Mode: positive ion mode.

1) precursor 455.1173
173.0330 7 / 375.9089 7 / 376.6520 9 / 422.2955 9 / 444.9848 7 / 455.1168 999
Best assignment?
No confident match or formula. Collision energy 27.5.

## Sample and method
Study organism: Biancaea decapetala
Mass spectrometer: Q Exactive
Data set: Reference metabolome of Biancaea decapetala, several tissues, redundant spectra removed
